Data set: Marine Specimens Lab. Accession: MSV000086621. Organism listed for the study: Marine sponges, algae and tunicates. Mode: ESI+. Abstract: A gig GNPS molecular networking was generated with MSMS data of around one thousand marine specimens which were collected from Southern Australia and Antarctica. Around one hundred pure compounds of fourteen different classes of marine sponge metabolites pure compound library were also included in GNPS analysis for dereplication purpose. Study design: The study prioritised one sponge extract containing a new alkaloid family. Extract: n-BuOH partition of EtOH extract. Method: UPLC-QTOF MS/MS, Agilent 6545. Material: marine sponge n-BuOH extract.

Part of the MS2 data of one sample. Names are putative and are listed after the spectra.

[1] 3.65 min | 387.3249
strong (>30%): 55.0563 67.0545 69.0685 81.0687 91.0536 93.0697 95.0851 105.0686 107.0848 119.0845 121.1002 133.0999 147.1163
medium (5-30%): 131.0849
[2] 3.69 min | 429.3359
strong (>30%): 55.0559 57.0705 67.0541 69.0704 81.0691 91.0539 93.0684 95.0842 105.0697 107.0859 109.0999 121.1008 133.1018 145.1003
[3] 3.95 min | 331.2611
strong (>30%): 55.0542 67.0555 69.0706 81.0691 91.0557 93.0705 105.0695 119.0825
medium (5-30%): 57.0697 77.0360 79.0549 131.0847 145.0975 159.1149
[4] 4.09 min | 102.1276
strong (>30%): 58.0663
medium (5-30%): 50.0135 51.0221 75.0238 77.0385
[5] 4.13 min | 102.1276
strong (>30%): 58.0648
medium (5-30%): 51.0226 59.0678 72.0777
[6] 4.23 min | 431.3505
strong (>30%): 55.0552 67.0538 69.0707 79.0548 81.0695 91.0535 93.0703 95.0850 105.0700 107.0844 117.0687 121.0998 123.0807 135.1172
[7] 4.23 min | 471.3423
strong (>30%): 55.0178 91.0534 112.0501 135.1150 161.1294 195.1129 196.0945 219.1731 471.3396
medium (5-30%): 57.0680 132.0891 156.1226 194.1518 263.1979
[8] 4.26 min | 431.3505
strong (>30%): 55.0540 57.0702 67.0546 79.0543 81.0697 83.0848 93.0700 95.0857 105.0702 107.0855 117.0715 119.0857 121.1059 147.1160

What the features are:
1 (387.3249): Ion formula C26H43O2+; adduct and structure open. Confidence 0.99.
Assigned peaks: 67.0545 C5H7+; 69.0685 C5H9+; 81.0687 C6H9+; 91.0536 C7H7+; 93.0697 C7H9+; 95.0851 C7H11+; 105.0686 C8H9+; 107.0848 C8H11+; 119.0845 C9H11+; 121.1002 C9H13+; 131.0849 C10H11+; 133.0999 C10H13+; 147.1163 C11H15+
2 (429.3359): Ion formula C28H45O3+; adduct and structure open.
Assigned peaks: 57.0705 C4H9+; 67.0541 C5H7+; 69.0704 C5H9+; 81.0691 C6H9+; 91.0539 C7H7+; 93.0684 C7H9+; 95.0842 C7H11+; 105.0697 C8H9+; 107.0859 C8H11+; 109.0999 C8H13+; 121.1008 C9H13+; 133.1018 C10H13+; 145.1003 C11H13+
3 (331.2611): Ion formula C22H35O2+; adduct and structure open.
Assigned peaks: 55.0542 C4H7+; 57.0697 C4H9+; 67.0555 C5H7+; 69.0706 C5H9+; 79.0549 C6H7+; 81.0691 C6H9+; 93.0705 C7H9+; 105.0695 C8H9+; 131.0847 C10H11+
4 (102.1276): Likely formula C6H15N ([M+H]+, ion C6H16N+). Likely class: Organonitrogen compounds.
Structure candidates for C6H15N [M+H]+, most likely first: Triethylamine, CCN(CC)CC (38%); 1,3-Dimethylbutylamine, CC(C)CC(C)N (9%); N,N-dimethylbutylamine, CCCCN(C)C (7%); hexylamine, CCCCCCN (7%); something else (39%)
Assigned peaks: 58.0663 C3H8N+ loss of C3H8
5 (102.1276): Likely formula C6H15N ([M+H]+, ion C6H16N+). Likely class: Organonitrogen compounds. Confidence 0.98.
Structure candidates for C6H15N [M+H]+, most likely first: Triethylamine, CCN(CC)CC (38%); hexylamine, CCCCCCN (7%); N,N-dimethylbutylamine, CCCCN(C)C (7%); something else (48%)
Assigned peaks: 58.0648 C3H8N+ loss of C3H8
6 (431.3505): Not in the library, but it fragments like Ergosterol peroxide (CC(C)C(C)C=CC(C)C1CCC2C1(C)CCC1C23C=CC2(CC(O)CCC12C)OO3) offset by +2.0157 = +H2. 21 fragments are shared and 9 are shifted. Likely C28H46O3, observed as [M+H]+. Suggests two more hydrogens (a reduced form). The formula is firmer than the structure.
Assigned peaks: 55.0552 C4H7+; 67.0538 C5H7+; 69.0707 C5H9+; 79.0548 C6H7+; 81.0695 C6H9+; 91.0535 C7H7+; 93.0703 C7H9+; 95.0850 C7H11+; 105.0700 C8H9+; 107.0844 C8H11+; 117.0687 C9H9+; 121.0998 C9H13+; 123.0807 C8H11O+; 135.1172 C10H15+
7 (471.3423): No confident match or formula.
8 (431.3505): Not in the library, but it fragments like Ergosterol peroxide (CC(C)C(C)C=CC(C)C1CCC2C1(C)CCC1C23C=CC2(CC(O)CCC12C)OO3) offset by +2.0157 = +H2. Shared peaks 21, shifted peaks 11. That gives C28H46O3 ([M+H]+). Probably two more hydrogens (a reduced form); the site is not known. The formula is firmer than the structure.
Assigned peaks: 55.0540 C4H7+; 57.0702 C4H9+; 67.0546 C5H7+; 79.0543 C6H7+; 81.0697 C6H9+; 83.0848 C6H11+; 93.0700 C7H9+; 95.0857 C7H11+; 105.0702 C8H9+; 107.0855 C8H11+; 119.0857 C9H11+; 147.1160 C11H15+
